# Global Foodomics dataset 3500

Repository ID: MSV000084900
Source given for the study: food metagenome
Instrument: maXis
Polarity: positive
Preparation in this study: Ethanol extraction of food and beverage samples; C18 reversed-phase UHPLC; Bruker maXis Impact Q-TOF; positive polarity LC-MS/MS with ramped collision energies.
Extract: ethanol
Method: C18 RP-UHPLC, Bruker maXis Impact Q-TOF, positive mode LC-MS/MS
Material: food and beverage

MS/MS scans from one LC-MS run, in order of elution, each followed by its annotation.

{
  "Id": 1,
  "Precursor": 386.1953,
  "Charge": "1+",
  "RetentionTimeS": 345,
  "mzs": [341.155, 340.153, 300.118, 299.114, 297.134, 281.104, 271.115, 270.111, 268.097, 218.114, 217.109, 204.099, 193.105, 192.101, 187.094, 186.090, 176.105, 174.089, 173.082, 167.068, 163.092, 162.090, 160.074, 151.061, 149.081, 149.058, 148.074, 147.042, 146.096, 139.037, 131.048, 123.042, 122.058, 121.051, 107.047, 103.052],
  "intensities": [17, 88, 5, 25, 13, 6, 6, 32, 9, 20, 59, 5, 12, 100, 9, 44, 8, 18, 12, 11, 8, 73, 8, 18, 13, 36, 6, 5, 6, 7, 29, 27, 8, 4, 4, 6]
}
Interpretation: Composition C22H28NO5+; not identified further.
Peak formulas, by exact mass: 340.153 = C20H22NO4+ | 270.111 = C16H16NO3+ | 268.097 = C16H14NO3+ | 204.099 = C12H14NO2+ | 192.101 = C11H14NO2+ | 186.090 = C12H12NO+ | 176.105 = C11H14NO+ | 174.089 = C11H12NO+ | 167.068 = C9H11O3+ | 162.090 = C10H12NO+ | 160.074 = C10H10NO+ | 149.058 = C9H9O2+ | 148.074 = C9H10NO+ | 147.042 = C9H7O2+ | 146.096 = C10H12N+ | 139.037 = C7H7O3+ | 122.058 = C7H8NO+ | 107.047 = C7H7O+ | 103.052 = C8H7+

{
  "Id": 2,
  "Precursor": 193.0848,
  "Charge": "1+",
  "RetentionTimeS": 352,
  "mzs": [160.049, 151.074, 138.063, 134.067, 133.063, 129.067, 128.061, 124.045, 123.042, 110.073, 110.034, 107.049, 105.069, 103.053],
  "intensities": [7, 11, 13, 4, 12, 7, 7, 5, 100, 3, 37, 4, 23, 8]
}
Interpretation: Composition C11H13O3+; not identified further.
Peak formulas, by exact mass: 151.074 = C9H11O2+ | 133.063 = C9H9O+ | 129.067 = C10H9+ | 105.069 = C8H9+ | 103.053 = C8H7+

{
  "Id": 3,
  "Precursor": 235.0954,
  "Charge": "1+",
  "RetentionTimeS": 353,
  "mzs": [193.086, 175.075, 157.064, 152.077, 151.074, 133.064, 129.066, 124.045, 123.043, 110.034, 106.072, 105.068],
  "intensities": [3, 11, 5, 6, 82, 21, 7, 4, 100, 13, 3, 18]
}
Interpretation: C13H15O4+; most likely C13H14O4 as [M+H]+. No structure assigned. Class: Phenol esters.
Ranked candidates for C13H14O4 [M+H]+: 0.16 [2-acetyloxy-4-[(E)-prop-1-enyl]phenyl] acetate, CC=Cc1ccc(OC(C)=O)c(OC(C)=O)c1 | 0.07 (2-acetyloxy-3-prop-2-enylphenyl) acetate, C=CCc1cccc(OC(C)=O)c1OC(C)=O | 0.03 (4-acetyl-3-hydroxy-2-prop-2-enylphenyl) acetate, C=CCc1c(OC(C)=O)ccc(C(C)=O)c1O | 0.74 not listed
Peak formulas, by exact mass: 175.075 = C11H11O2+ | 157.064 = C11H9O+ | 151.074 = C9H11O2+ | 133.064 = C9H9O+ | 105.068 = C8H9+

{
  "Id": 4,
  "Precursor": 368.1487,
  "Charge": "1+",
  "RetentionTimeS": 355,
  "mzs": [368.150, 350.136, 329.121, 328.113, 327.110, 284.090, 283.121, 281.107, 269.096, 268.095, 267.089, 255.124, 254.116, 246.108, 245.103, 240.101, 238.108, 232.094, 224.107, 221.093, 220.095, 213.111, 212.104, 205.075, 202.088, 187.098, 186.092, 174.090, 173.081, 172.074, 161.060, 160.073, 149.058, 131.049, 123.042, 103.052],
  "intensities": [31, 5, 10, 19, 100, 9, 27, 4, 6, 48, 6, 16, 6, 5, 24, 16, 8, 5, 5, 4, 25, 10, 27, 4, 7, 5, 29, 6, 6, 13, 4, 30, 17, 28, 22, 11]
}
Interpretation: Composition C21H22NO5+; not identified further. This ion alone may not settle the call.
Peak formulas, by exact mass: 350.136 = C21H20NO4+ | 284.090 = C16H14NO4+ | 268.095 = C16H14NO3+ | 254.116 = C16H16NO2+ | 240.101 = C15H14NO2+ | 232.094 = C13H14NO3+ | 224.107 = C15H14NO+ | 221.093 = C16H13O+ | 220.095 = C12H14NO3+ | 213.111 = C11H17O4+ | 212.104 = C14H14NO+ | 174.090 = C11H12NO+ | 172.074 = C11H10NO+ | 160.073 = C10H10NO+ | 149.058 = C9H9O2+ | 103.052 = C8H7+

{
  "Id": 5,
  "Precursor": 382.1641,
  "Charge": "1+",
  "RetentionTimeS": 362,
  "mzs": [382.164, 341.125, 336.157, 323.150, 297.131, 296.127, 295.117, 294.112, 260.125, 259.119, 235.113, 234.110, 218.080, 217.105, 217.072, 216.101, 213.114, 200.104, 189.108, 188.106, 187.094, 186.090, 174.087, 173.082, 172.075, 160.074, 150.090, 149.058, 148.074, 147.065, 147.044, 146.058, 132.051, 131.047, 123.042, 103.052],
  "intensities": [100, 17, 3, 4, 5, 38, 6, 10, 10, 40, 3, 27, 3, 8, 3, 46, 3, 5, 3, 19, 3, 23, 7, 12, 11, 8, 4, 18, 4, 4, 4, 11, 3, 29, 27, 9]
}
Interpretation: Composition C22H24NO5+; not identified further.
Peak formulas, by exact mass: 382.164 = C22H24NO5+ (precursor) | 336.157 = C21H22NO3+ | 296.127 = C18H18NO3+ | 294.112 = C18H16NO3+ | 234.110 = C13H16NO3+ | 218.080 = C12H12NO3+ | 216.101 = C13H14NO2+ | 200.104 = C13H14NO+ | 188.106 = C12H14NO+ | 186.090 = C12H12NO+ | 172.075 = C11H10NO+ | 160.074 = C10H10NO+ | 150.090 = C9H12NO+ | 149.058 = C9H9O2+ | 148.074 = C9H10NO+ | 147.044 = C9H7O2+ | 146.058 = C9H8NO+ | 103.052 = C8H7+

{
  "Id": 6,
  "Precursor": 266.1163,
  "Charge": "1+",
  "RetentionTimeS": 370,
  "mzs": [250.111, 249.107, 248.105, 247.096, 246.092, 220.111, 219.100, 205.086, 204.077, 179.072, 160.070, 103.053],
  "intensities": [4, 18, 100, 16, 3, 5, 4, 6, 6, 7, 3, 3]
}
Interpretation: C17H16NO2+; most likely C17H15NO2 as [M+H]+. No structure assigned.
Peak formulas, by exact mass: 248.105 = C17H14NO+ | 220.111 = C16H14N+ | 204.077 = C15H10N+

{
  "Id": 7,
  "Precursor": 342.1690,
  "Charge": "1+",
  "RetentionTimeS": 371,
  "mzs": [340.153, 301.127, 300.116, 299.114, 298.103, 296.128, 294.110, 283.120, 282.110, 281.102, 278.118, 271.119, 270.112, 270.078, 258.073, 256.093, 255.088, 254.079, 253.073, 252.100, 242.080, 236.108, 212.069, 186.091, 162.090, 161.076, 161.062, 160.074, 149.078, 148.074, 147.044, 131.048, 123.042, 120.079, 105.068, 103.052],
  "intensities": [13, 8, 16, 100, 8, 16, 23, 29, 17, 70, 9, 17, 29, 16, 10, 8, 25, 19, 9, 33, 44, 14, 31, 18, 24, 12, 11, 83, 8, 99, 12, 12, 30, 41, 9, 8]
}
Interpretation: Composition C20H24NO4+; not identified further.
Peak formulas, by exact mass: 298.103 = C17H16NO4+ | 296.128 = C18H18NO3+ | 294.110 = C18H16NO3+ | 282.110 = C17H16NO3+ | 270.112 = C16H16NO3+ | 258.073 = C14H12NO4+ | 254.079 = C15H12NO3+ | 252.100 = C16H14NO2+ | 242.080 = C14H12NO3+ | 212.069 = C13H10NO2+ | 186.091 = C12H12NO+ | 162.090 = C10H12NO+ | 160.074 = C10H10NO+ | 148.074 = C9H10NO+ | 147.044 = C9H7O2+ | 120.079 = C8H10N+ | 105.068 = C8H9+ | 103.052 = C8H7+

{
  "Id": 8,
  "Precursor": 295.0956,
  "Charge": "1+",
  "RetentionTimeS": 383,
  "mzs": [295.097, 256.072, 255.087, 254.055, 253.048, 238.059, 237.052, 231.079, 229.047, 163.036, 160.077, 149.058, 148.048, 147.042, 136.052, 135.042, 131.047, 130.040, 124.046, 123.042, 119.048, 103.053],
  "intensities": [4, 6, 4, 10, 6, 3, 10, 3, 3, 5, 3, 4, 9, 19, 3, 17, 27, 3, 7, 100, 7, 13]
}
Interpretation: Composition C18H15O4+; not identified further.
Peak formulas, by exact mass: 253.048 = C15H9O4+ | 237.052 = C15H9O3+ | 163.036 = C9H7O3+ | 147.042 = C9H7O2+ | 135.042 = C8H7O2+ | 119.048 = C8H7O+ | 103.053 = C8H7+

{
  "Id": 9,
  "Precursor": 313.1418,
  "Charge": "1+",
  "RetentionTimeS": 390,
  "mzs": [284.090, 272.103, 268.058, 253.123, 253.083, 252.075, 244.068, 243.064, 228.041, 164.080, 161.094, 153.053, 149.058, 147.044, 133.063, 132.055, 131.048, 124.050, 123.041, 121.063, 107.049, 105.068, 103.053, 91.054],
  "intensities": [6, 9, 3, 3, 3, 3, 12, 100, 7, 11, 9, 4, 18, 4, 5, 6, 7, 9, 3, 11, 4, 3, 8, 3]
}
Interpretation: Composition C19H21O4+; not identified further.
Peak formulas, by exact mass: 243.064 = C14H11O4+ | 161.094 = C11H13O+ | 153.053 = C8H9O3+ | 149.058 = C9H9O2+ | 133.063 = C9H9O+ | 121.063 = C8H9O+ | 107.049 = C7H7O+ | 103.053 = C8H7+

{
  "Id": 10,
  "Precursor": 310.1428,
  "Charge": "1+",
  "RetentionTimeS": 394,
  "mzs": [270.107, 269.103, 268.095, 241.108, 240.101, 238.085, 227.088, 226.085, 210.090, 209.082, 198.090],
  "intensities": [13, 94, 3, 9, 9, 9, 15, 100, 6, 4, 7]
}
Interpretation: C19H20NO3+; most likely C19H19NO3 as [M+H]+. No structure assigned.
Peak formulas, by exact mass: 240.101 = C15H14NO2+ | 238.085 = C15H12NO2+ | 226.085 = C14H12NO2+ | 210.090 = C14H12NO+ | 198.090 = C13H12NO+

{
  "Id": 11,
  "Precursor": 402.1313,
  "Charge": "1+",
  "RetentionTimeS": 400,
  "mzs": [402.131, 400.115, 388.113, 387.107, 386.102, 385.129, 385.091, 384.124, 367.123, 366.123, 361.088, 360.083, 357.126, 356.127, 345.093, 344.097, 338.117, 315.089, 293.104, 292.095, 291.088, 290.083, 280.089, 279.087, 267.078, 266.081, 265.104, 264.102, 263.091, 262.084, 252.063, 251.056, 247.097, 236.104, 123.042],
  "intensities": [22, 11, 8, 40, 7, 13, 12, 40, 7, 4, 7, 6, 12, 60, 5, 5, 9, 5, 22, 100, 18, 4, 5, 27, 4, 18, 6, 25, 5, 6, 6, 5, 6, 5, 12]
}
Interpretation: Composition C24H20NO5+; not identified further.
Peak formulas, by exact mass: 402.131 = C24H20NO5+ (precursor) | 386.102 = C23H16NO5+ | 360.083 = C21H14NO5+ | 356.127 = C23H18NO3+ | 338.117 = C23H16NO2+ | 292.095 = C18H14NO3+ | 267.078 = C20H11O+ | 266.081 = C16H12NO3+ | 263.091 = C14H15O5+ | 262.084 = C17H12NO2+ | 252.063 = C15H10NO3+ | 236.104 = C16H14NO+

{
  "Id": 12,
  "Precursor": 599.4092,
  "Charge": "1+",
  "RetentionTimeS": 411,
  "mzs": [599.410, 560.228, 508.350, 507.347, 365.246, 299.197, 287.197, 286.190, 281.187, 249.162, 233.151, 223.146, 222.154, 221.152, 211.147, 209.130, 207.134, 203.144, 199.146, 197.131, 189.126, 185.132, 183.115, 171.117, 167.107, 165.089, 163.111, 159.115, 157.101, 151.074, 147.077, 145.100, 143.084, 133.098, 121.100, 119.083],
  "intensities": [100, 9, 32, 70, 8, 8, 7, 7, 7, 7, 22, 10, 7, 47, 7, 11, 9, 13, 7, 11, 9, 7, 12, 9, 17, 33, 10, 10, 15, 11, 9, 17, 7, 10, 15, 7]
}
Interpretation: Composition C40H55O4+; not identified further. Class: Prenol lipids.
Peak formulas, by exact mass: 599.410 = C40H55O4+ (precursor) | 507.347 = C33H47O4+ | 365.246 = C25H33O2+ | 299.197 = C20H27O2+ | 287.197 = C19H27O2+ | 281.187 = C20H25O+ | 249.162 = C19H21+ | 233.151 = C15H21O2+ | 223.146 = C17H19+ | 221.152 = C14H21O2+ | 211.147 = C16H19+ | 209.130 = C16H17+ | 207.134 = C13H19O2+ | 199.146 = C15H19+ | 197.131 = C15H17+ | 189.126 = C13H17O+ | 185.132 = C14H17+ | 183.115 = C14H15+ | 171.117 = C13H15+ | 165.089 = C10H13O2+ | 163.111 = C11H15O+ | 159.115 = C12H15+ | 157.101 = C12H13+ | 151.074 = C9H11O2+ | 147.077 = C10H11O+ | 145.100 = C11H13+ | 143.084 = C11H11+ | 133.098 = C10H13+ | 121.100 = C9H13+ | 119.083 = C9H11+

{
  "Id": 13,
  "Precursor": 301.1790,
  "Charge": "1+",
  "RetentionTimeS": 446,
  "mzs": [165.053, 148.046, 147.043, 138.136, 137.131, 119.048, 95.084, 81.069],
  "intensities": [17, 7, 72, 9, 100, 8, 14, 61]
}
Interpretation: C19H25O3+; most likely C19H24O3 as [M+H]+. No structure assigned. Class: Cinnamic acids and derivatives.
Ranked candidates for C19H24O3 [M+H]+: 0.35 CC1(C)C2CCC1(C)C(OC(=O)C=Cc1ccc(O)cc1)C2 | 0.17 CC12CCC(C(OC(=O)C=Cc3ccc(O)cc3)C1)C2(C)C | 0.06 CC12CCC(C1)C(C)(C)C2OC(=O)C=Cc1ccc(O)cc1 | 0.42 not listed
Peak formulas, by exact mass: 165.053 = C9H9O3+ | 147.043 = C9H7O2+ | 137.131 = C10H17+ | 119.048 = C8H7O+ | 95.084 = C7H11+ | 81.069 = C6H9+

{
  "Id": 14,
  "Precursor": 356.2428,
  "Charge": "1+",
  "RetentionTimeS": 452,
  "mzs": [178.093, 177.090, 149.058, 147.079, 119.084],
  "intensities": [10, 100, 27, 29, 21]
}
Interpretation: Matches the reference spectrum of Piperonyl butoxide. Formula C19H30O5, ion [M+NH4]+, structure CCCCOCCOCCOCc1cc2c(cc1CCC)OCO2. Class: Benzodioxoles.
Peak formulas, by exact mass: 177.090 = C11H13O2+ | 149.058 = C9H9O2+ | 147.079 = C10H11O+ | 119.084 = C9H11+

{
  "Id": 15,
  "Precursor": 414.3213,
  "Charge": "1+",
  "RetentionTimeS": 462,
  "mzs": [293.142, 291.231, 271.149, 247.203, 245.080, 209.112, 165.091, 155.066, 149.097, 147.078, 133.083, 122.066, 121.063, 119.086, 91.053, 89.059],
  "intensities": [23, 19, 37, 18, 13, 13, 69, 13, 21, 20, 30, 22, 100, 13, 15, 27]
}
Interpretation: C23H44NO5+; most likely C23H40O5 as [M+NH4]+. No structure assigned.
Ranked candidates for C23H40O5 [M+NH4]+: 0.30 CCCCCCC(C)(C)c1ccc(OCCOCCOCCOCCO)cc1 | 0.70 not listed
Peak formulas, by exact mass: 271.149 = C14H23O5+ | 165.091 = C10H13O2+ | 147.078 = C10H11O+ | 121.063 = C8H9O+ | 91.053 = C7H7+

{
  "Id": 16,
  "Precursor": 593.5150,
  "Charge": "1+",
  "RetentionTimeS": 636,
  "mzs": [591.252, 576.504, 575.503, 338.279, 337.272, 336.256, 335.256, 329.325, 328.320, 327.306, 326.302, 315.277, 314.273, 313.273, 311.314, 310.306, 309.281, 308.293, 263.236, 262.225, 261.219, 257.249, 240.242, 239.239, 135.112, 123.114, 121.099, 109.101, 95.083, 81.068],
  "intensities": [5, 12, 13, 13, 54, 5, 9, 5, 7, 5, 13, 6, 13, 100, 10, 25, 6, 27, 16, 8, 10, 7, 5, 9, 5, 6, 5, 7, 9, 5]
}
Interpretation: C37H69O5+; most likely C37H68O5 as [M+H]+. No structure assigned. Class: Glycerolipids.
Peak formulas, by exact mass: 575.503 = C37H67O4+ | 337.272 = C21H37O3+ | 335.256 = C21H35O3+ | 313.273 = C19H37O3+ | 263.236 = C18H31O+ | 261.219 = C18H29O+ | 123.114 = C9H15+ | 121.099 = C9H13+ | 109.101 = C8H13+ | 95.083 = C7H11+ | 81.068 = C6H9+

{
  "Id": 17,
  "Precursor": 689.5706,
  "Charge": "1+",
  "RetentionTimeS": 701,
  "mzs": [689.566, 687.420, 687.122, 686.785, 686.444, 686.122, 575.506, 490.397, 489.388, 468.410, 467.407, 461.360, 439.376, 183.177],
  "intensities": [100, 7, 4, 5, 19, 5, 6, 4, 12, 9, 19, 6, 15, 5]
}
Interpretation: C41H78NaO6+; most likely C41H78O6 as [M+Na]+. No structure assigned. Class: Glycerolipids.
Peak formulas, by exact mass: 689.566 = C41H78NaO6+ (precursor) | 489.388 = C29H54NaO4+ | 461.360 = C27H50NaO4+
